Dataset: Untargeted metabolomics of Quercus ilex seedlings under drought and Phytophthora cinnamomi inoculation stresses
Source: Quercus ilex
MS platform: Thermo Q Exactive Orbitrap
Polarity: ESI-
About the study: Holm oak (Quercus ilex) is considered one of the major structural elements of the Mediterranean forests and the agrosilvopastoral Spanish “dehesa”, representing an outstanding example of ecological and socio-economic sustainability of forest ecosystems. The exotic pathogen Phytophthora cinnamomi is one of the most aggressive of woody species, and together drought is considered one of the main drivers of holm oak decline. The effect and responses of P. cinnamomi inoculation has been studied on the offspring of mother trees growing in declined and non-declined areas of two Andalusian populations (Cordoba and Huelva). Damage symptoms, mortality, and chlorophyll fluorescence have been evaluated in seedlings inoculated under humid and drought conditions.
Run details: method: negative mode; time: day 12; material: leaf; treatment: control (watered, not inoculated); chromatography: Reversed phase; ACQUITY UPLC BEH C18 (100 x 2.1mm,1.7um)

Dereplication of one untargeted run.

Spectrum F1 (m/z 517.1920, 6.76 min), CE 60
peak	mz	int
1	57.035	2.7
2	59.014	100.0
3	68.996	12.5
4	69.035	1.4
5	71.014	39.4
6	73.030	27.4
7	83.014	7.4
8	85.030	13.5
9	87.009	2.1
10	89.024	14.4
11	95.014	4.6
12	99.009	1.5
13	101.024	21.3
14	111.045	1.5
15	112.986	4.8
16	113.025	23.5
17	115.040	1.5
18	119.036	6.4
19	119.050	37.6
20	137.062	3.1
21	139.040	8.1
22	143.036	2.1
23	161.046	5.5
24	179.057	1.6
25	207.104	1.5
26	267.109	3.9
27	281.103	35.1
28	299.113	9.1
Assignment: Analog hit: 2-(hydroxymethyl)-6-[[3,4,5-trihydroxy-6-(4-prop-2-enylphenoxy)oxan-2-yl]methoxy]oxane-3,4,5-triol | C=CCc1ccc(OC2OC(COC3OC(CO)C(O)C(O)C3O)C(O)C(O)C2O)cc1 | [M+HCOO]- | delta +14.0157 | +CH2. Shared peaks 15, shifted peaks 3. Formula C22H32O11, [M+HCOO]-. The scaffold is a hypothesis.
Peak assignments: 139.040 = C7H7O3- | 115.040 = C5H7O3- | 113.025 = C5H5O3- | 111.045 = C6H7O2- | 101.024 = C4H5O3- | 99.009 = C4H3O3- | 95.014 = C5H3O2- | 89.024 = C3H5O3- | 87.009 = C3H3O3- | 85.030 = C4H5O2- | 83.014 = C4H3O2- | 73.030 = C3H5O2- | 71.014 = C3H3O2- | 69.035 = C4H5O- | 59.014 = C2H3O2- | 57.035 = C3H5O-

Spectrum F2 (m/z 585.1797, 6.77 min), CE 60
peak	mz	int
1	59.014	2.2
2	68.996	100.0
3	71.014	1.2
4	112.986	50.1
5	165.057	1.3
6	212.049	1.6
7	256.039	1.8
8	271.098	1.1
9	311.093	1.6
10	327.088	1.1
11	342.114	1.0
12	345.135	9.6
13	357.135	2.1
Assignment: The ion is C24H34NaO15-. This ion alone may not settle the call. (p = 0.90).
Peak assignments: 345.135 = C19H21O6- | 112.986 = C2H2NaO4- | 68.996 = CH2NaO2-

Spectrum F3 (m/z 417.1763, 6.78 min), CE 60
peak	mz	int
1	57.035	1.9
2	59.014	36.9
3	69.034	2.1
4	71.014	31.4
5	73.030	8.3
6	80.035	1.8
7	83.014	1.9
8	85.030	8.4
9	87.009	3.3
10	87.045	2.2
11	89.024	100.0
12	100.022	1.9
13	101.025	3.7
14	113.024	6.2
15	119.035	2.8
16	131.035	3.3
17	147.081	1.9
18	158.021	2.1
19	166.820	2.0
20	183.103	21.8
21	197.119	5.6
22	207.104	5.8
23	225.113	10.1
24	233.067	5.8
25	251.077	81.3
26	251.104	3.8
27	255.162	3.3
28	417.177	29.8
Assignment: Ion C19H29O10-, likely [M-H]- of C19H30O10; structure open. (p = 0.82).
Peak assignments: 417.177 = C19H29O10- precursor | 251.077 = C9H15O8- (C10H14O2 lost) | 233.067 = C9H13O7- (C10H16O3 lost) | 225.113 = C12H17O4- (C7H12O6 lost) | 207.104 = C12H15O3- | 197.119 = C11H17O3- | 183.103 = C10H15O3- | 113.024 = C5H5O3- | 89.024 = C3H5O3- | 85.030 = C4H5O2- | 73.030 = C3H5O2- | 71.014 = C3H3O2- | 59.014 = C2H3O2-

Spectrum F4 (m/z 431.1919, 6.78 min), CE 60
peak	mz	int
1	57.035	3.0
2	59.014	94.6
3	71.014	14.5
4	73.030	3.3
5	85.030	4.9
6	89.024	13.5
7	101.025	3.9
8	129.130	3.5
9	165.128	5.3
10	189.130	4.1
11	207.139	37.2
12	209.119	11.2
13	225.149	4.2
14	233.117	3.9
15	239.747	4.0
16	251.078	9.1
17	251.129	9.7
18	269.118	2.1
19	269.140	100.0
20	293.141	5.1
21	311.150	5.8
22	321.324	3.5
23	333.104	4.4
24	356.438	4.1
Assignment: The ion is C20H31O10-. (p = 1.00).
Peak assignments: 311.150 = C16H23O6- (C4H8O4 lost) | 269.140 = C14H21O5- (C6H10O5 lost) | 251.129 = C14H19O4- (C6H12O6 lost) | 251.078 = C9H15O8- (C11H16O2 lost) | 209.119 = C12H17O3- | 207.139 = C13H19O2- | 165.128 = C11H17O- | 89.024 = C3H5O3- | 85.030 = C4H5O2- | 71.014 = C3H3O2- | 59.014 = C2H3O2-

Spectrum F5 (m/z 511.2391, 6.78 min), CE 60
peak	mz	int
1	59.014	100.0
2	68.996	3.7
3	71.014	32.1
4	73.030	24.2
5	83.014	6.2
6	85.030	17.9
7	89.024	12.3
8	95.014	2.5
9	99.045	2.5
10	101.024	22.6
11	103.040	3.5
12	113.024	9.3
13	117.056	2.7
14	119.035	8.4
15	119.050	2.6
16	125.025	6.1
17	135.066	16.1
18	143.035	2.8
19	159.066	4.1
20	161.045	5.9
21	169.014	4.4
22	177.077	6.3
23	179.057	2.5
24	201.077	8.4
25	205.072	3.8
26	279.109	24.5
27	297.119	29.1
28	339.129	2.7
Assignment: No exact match. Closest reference: a known compound, CC12CCC(C(OC3OC(COC4OCC(O)(CO)C4O)C(O)C(O)C3O)C1)C(C)(C)O2 ([M+HCOO]- 509.2240), shifted by +2.0157 (+H2). (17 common, 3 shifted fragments) That gives C21H38O11 ([M+HCOO]-). The link is tentative.
Peak assignments: 161.045 = C6H9O5- | 143.035 = C6H7O4- | 125.025 = C6H5O3- | 119.035 = C4H7O4- | 117.056 = C5H9O3- | 113.024 = C5H5O3- | 103.040 = C4H7O3- | 101.024 = C4H5O3- | 99.045 = C5H7O2- | 95.014 = C5H3O2- | 89.024 = C3H5O3- | 85.030 = C4H5O2- | 83.014 = C4H3O2- | 73.030 = C3H5O2- | 71.014 = C3H3O2- | 59.014 = C2H3O2-

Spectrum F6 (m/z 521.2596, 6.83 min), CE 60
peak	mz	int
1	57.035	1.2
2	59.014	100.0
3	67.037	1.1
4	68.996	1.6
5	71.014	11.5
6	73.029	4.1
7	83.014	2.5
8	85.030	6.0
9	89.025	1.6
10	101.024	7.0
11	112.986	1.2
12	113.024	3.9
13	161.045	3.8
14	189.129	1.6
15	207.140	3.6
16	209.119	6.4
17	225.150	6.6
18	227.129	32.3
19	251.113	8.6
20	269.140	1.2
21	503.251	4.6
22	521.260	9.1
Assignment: The ion is C24H41O12-. (p = 1.00).
Peak assignments: 521.260 = C24H41O12- precursor | 503.251 = C24H39O11- (H2O lost) | 251.113 = C10H19O7- | 227.129 = C12H19O4- | 225.150 = C13H21O3- | 209.119 = C12H17O3- | 101.024 = C4H5O3- | 85.030 = C4H5O2- | 73.029 = C3H5O2- | 71.014 = C3H3O2- | 59.014 = C2H3O2-

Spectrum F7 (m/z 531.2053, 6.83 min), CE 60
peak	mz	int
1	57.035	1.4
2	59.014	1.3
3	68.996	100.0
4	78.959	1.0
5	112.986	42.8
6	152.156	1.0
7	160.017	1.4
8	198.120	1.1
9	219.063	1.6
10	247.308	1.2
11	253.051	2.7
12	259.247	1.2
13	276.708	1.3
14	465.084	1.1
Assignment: The ion is C22H36NaO13-. This ion alone may not settle the call. (p = 0.96).
Peak assignments: 112.986 = C2H2NaO4- | 68.996 = CH2NaO2-

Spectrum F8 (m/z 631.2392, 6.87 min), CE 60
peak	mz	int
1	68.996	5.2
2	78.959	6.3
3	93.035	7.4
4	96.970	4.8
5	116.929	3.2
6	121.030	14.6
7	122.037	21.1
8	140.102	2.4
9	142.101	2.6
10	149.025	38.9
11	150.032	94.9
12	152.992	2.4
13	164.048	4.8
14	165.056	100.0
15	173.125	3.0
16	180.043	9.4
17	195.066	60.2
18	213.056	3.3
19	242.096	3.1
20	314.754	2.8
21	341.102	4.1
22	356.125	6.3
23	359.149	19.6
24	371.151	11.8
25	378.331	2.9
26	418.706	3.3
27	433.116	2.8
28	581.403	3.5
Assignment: Best ion formula, uncertain: C32H39O13-. (p = 0.76).
Peak assignments: 371.151 = C21H23O6- | 359.149 = C20H23O6- | 341.102 = C19H17O6- | 195.066 = C10H11O4- | 165.056 = C9H9O3- | 150.032 = C8H6O3-• | 149.025 = C8H5O3- | 122.037 = C7H6O2-• | 121.030 = C7H5O2- | 93.035 = C6H5O-

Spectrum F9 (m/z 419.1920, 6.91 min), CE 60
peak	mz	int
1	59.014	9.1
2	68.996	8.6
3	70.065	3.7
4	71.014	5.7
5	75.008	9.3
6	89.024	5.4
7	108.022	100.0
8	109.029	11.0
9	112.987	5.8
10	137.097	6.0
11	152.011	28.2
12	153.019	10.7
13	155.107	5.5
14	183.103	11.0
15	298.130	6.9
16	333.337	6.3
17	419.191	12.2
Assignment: Level 4: C19H31O10-.
Peak assignments: 419.191 = C19H31O10- precursor | 183.103 = C10H15O3- | 155.107 = C9H15O2- | 153.019 = C7H5O4- | 152.011 = C7H4O4-• | 137.097 = C9H13O- | 109.029 = C6H5O2- | 108.022 = C6H4O2-• | 89.024 = C3H5O3- | 75.008 = C2H3O3- | 71.014 = C3H3O2- | 59.014 = C2H3O2-

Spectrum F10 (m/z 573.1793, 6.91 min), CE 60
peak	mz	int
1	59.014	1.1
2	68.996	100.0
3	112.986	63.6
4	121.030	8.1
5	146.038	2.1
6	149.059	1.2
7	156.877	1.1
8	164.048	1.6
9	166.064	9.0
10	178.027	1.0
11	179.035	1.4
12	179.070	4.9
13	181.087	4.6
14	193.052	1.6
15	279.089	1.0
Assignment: The ion is C23H34NaO15-. This ion alone may not settle the call. (p = 0.98).
Peak assignments: 181.087 = C10H13O3- | 121.030 = C7H5O2- | 112.986 = C2H2NaO4- | 68.996 = CH2NaO2-

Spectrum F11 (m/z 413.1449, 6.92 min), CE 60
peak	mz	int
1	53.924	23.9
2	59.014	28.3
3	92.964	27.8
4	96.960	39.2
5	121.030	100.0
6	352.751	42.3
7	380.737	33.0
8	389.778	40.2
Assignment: Not annotated.

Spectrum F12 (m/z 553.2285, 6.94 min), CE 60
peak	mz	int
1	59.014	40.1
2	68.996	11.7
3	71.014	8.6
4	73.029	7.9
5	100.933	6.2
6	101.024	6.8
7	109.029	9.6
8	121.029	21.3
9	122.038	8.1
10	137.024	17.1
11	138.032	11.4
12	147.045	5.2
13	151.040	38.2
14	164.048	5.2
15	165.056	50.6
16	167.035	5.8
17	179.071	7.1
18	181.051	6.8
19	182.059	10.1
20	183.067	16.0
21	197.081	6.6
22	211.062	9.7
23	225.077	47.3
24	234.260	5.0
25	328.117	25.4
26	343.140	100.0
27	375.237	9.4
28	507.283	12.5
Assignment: The ion is C27H37O12-. (p = 0.93).
Peak assignments: 343.140 = C16H23O8- | 328.117 = C15H20O8-• | 225.077 = C11H13O5- | 211.062 = C10H11O5- | 183.067 = C9H11O4- | 182.059 = C9H10O4-• | 181.051 = C9H9O4- | 179.071 = C10H11O3- | 167.035 = C8H7O4- | 165.056 = C9H9O3- | 151.040 = C8H7O3- | 147.045 = C9H7O2- | 138.032 = C7H6O3-• | 137.024 = C7H5O3- | 121.029 = C7H5O2- | 109.029 = C6H5O2- | 101.024 = C4H5O3- | 73.029 = C3H5O2- | 71.014 = C3H3O2- | 59.014 = C2H3O2-

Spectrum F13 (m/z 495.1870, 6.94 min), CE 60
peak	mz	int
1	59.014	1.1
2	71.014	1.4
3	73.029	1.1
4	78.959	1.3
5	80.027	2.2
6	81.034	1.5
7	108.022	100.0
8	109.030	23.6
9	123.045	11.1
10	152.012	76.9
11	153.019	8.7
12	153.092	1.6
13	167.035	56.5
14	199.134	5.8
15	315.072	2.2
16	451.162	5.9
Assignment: Ion C24H31O11-, likely [M-H]- of C24H32O11; structure open. Likely class: Tannins. (p = 0.98).
Peak assignments: 451.162 = C22H27O10- (C2H4O lost) | 199.134 = C11H19O3- | 167.035 = C8H7O4- | 153.019 = C7H5O4- | 152.012 = C7H4O4-• | 123.045 = C7H7O2- | 109.030 = C6H5O2- | 108.022 = C6H4O2-•

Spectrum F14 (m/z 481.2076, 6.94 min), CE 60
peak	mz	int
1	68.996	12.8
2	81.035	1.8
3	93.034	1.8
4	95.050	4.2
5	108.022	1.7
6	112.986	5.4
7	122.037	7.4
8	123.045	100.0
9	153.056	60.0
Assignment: The ion is C24H33O10-. (p = 0.99).
Peak assignments: 153.056 = C8H9O3- | 123.045 = C7H7O2- | 95.050 = C6H7O-

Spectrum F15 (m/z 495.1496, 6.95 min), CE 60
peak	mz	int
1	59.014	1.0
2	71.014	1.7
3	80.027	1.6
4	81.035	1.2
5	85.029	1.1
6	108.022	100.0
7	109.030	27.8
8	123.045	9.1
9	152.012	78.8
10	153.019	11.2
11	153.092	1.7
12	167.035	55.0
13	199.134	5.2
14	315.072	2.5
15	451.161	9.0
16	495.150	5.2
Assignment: Ion C23H27O12-, likely [M-H]- of C23H28O12; structure open. (p = 0.99).
Peak assignments: 495.150 = C23H27O12- precursor | 451.161 = C22H27O10- (CO2 lost) | 199.134 = C11H19O3- | 167.035 = C8H7O4- | 153.019 = C7H5O4- | 152.012 = C7H4O4-• | 123.045 = C7H7O2- | 109.030 = C6H5O2- | 108.022 = C6H4O2-•

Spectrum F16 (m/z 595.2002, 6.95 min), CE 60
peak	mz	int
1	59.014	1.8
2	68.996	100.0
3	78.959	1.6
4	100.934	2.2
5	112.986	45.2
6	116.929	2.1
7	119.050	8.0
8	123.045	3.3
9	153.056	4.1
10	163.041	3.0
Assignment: The ion is C26H34F3O12-. This ion alone may not settle the call. (p = 0.97).
Peak assignments: 153.056 = C8H9O3- | 119.050 = C8H7O- | 112.986 = C2F3O2- | 68.996 = CF3-

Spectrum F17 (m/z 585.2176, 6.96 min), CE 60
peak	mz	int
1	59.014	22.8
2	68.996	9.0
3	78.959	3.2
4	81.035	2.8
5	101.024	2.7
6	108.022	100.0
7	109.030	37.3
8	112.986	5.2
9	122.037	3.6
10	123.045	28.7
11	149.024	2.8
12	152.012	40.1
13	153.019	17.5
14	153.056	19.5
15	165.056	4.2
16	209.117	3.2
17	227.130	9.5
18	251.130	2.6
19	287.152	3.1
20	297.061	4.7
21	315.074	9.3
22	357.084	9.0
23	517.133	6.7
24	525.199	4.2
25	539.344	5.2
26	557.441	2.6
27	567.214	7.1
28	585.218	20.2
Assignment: Ion C27H37O14-, likely [M-H]- of C27H38O14; structure open. (p = 0.93).
Peak assignments: 585.218 = C27H37O14- precursor | 525.199 = C25H33O12- (C2H4O2 lost) | 297.061 = C13H13O8- | 227.130 = C12H19O4- | 165.056 = C9H9O3- | 153.056 = C8H9O3- | 153.019 = C7H5O4- | 152.012 = C7H4O4-• | 123.045 = C7H7O2- | 109.030 = C6H5O2- | 108.022 = C6H4O2-• | 59.014 = C2H3O2-

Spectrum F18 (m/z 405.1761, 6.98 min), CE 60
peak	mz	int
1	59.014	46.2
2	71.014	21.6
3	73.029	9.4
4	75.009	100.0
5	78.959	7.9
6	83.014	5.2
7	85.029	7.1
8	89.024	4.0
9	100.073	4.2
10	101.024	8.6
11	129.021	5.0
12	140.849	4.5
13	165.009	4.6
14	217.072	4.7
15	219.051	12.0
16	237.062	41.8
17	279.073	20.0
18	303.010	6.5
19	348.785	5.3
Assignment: Best ion formula, uncertain: C18H29O10-. (p = 0.90).
Peak assignments: 279.073 = C10H15O9- (C8H14O lost) | 237.062 = C8H13O8- (C10H16O2 lost) | 219.051 = C8H11O7- (C10H18O3 lost) | 217.072 = C9H13O6- (C9H16O4 lost) | 101.024 = C4H5O3- | 89.024 = C3H5O3- | 85.029 = C4H5O2- | 83.014 = C4H3O2- | 75.009 = C2H3O3- | 73.029 = C3H5O2- | 71.014 = C3H3O2- | 59.014 = C2H3O2-

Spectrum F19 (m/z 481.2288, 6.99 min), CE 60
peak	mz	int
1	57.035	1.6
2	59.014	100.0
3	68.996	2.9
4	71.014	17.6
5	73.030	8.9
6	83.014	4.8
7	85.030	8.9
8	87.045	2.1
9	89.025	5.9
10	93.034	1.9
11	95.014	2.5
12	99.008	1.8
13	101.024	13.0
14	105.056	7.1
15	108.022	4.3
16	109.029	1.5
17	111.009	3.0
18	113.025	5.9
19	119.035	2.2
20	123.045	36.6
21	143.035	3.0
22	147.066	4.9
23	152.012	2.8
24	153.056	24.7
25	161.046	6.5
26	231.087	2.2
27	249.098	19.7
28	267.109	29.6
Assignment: The ion is C21H37O12-. (p = 0.98).
Peak assignments: 267.109 = C10H19O8- | 249.098 = C10H17O7- | 161.046 = C6H9O5- | 153.056 = C8H9O3- | 147.066 = C6H11O4- | 123.045 = C7H7O2- | 113.025 = C5H5O3- | 105.056 = C4H9O3- | 101.024 = C4H5O3- | 89.025 = C3H5O3- | 85.030 = C4H5O2- | 83.014 = C4H3O2- | 73.030 = C3H5O2- | 71.014 = C3H3O2- | 59.014 = C2H3O2-

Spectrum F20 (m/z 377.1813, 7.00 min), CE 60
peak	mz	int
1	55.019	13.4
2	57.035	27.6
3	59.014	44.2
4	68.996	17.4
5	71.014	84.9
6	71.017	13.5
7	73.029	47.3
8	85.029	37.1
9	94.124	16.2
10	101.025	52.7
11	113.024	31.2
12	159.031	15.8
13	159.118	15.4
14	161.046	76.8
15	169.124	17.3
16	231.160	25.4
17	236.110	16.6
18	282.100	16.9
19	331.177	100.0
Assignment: The ion is C17H29O9-. Likely class: Prenol lipids. (p = 1.00).
Peak assignments: 331.177 = C16H27O7- (CH2O2 lost) | 231.160 = C12H23O4- (C5H6O5 lost) | 169.124 = C10H17O2- | 161.046 = C6H9O5- | 159.118 = C12H15- | 159.031 = C6H7O5- | 113.024 = C5H5O3- | 101.025 = C4H5O3- | 85.029 = C4H5O2- | 73.029 = C3H5O2- | 71.014 = C3H3O2- | 59.014 = C2H3O2- | 57.035 = C3H5O- | 55.019 = C3H3O-

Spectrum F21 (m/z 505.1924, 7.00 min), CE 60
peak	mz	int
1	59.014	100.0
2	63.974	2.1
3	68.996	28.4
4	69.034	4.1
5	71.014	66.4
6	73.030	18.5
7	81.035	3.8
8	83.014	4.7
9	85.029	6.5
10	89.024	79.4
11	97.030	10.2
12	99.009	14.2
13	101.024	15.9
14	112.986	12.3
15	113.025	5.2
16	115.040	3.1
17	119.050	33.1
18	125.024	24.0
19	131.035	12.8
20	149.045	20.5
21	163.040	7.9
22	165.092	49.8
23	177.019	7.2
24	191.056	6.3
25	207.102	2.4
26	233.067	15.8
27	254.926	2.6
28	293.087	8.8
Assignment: Ion C22H33O13-, likely [M+HCOO]- of C21H32O11; structure open. (p = 0.97).
Peak assignments: 233.067 = C9H13O7- | 191.056 = C7H11O6- | 177.019 = C9H5O4- | 165.092 = C10H13O2- | 163.040 = C9H7O3- | 149.045 = C5H9O5- | 131.035 = C5H7O4- | 125.024 = C6H5O3- | 119.050 = C8H7O- | 113.025 = C5H5O3- | 101.024 = C4H5O3- | 99.009 = C4H3O3- | 97.030 = C5H5O2- | 89.024 = C3H5O3- | 85.029 = C4H5O2- | 83.014 = C4H3O2- | 73.030 = C3H5O2- | 71.014 = C3H3O2- | 69.034 = C4H5O- | 59.014 = C2H3O2-
Candidates for C21H32O11 [M+HCOO]-, with the chance of each: C=C(C)C1CC=C(C(=O)OC2OC(COC3OCC(O)C(O)C3O)C(O)C(O)C2O)CC1: 20% | CC1(C)C2CC=C(C(=O)OC3OC(COC4OCC(O)C(O)C4O)C(O)C(O)C3O)C1C2: 6% | CC(CCc1ccc(O)cc1)OC1OC(COC2OCC(O)C(O)C2O)C(O)C(O)C1O: 5% | something else: 69%

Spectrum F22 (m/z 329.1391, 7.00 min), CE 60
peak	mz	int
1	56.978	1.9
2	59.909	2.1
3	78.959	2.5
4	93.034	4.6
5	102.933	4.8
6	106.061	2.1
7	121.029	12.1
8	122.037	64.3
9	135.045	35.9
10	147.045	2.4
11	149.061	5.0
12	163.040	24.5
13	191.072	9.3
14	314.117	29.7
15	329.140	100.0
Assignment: Level 3: related to the [M-H]- ion of heminordihydroguaiaretic acid, COc1cc(CC(C)C(C)Cc2ccc(O)c(O)c2)ccc1O, with +O -H2 (+13.9793 Da). 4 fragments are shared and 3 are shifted. So [M-H]- of C19H22O5. Most simply CH2 oxidized to a carbonyl, position undetermined. The formula is firmer than the structure.
Peak assignments: 329.140 = C19H21O5- precursor | 314.117 = C18H18O5-• | 191.072 = C11H11O3- (C8H10O2 lost) | 163.040 = C9H7O3- (C10H14O2 lost) | 149.061 = C9H9O2- (C10H12O3 lost) | 135.045 = C8H7O2- (C11H14O3 lost) | 122.037 = C7H6O2-• | 121.029 = C7H5O2- | 93.034 = C6H5O-
